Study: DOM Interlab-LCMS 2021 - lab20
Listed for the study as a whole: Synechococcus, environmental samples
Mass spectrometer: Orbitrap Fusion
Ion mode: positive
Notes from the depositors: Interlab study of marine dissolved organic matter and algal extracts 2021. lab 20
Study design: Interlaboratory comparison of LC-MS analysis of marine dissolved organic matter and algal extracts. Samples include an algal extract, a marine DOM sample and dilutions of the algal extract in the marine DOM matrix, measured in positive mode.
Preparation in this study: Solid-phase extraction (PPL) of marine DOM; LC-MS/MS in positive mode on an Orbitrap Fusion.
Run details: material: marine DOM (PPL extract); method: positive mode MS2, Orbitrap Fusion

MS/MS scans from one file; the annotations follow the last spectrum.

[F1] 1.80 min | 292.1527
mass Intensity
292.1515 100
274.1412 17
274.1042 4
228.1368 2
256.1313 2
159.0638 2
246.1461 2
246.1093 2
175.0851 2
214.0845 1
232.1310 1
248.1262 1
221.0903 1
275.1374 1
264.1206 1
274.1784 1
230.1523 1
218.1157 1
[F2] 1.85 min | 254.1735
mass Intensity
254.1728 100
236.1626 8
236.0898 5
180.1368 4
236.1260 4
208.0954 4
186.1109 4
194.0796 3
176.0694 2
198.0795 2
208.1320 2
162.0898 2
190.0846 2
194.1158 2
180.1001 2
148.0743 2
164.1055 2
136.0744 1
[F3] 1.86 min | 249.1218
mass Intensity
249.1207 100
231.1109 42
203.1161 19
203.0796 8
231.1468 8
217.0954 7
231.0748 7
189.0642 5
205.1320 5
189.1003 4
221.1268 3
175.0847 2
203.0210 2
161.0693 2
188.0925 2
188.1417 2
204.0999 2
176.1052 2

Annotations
F1 (292.1527): C16H22NO4+; most likely C16H21NO4 as [M+H]+. No structure assigned.
Ranked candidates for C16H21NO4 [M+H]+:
  O=C1CC2CC3C(=O)C4(O)N5CCCC13C4(C2)C(O)CC5, p=26%
  O=C1C=C2C(O)(CCCN3CCC4=CCC(O)CC423)CO1, p=8%
  something else, p=66%
Fragment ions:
  159.0638 = C7H11O4+
  214.0845 = C13H12NO2+ (loss of C3H10O2)
  218.1157 = C13H16NO2+ (loss of C3H6O2)
  228.1368 = C15H18NO+ (loss of CH2O2 + H2O)
  230.1523 = C15H20NO+ (loss of CH2O3)
  232.1310 = C14H18NO2+ (loss of C2H4O2)
  246.1461 = C15H20NO2+ (loss of CH2O2)
  248.1262 = C14H18NO3+ (loss of C2H4O)
  256.1313 = C16H18NO2+ (loss of 2 H2O)
  264.1206 = C14H18NO4+ (loss of C2H4)
  274.1412 = C16H20NO3+ (loss of H2O)
  292.1515 = C16H22NO4+ precursor
F2 (254.1735): The ion is C14H24NO3+. (p = 0.91).
Fragment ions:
  136.0744 = C8H10NO+
  164.1055 = C10H14NO+ (loss of C4H10O2)
  180.1001 = C10H14NO2+ (loss of C4H10O)
  180.1368 = C11H18NO+ (loss of C3H6O2)
  186.1109 = C9H16NO3+ (loss of C5H8)
  194.1158 = C11H16NO2+ (loss of C3H8O)
  208.1320 = C12H18NO2+ (loss of C2H6O)
  236.1626 = C14H22NO2+ (loss of H2O)
  254.1728 = C14H24NO3+ precursor
F3 (249.1218): The ion is C13H17N2O3+.
Fragment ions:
  161.0693 = C9H9N2O+ (loss of C4H8O2)
  175.0847 = C10H11N2O+ (loss of C3H6O2)
  189.0642 = C10H9N2O2+ (loss of C3H8O)
  189.1003 = C11H13N2O+ (loss of C2H4O2)
  203.0796 = C11H11N2O2+ (loss of C2H6O)
  203.1161 = C12H15N2O+ (loss of CH2O2)
  205.1320 = C12H17N2O+ (loss of CO2)
  217.0954 = C12H13N2O2+ (loss of CH4O)
  221.1268 = C12H17N2O2+ (loss of CO)
  231.1109 = C13H15N2O2+ (loss of H2O)
  249.1207 = C13H17N2O3+ precursor
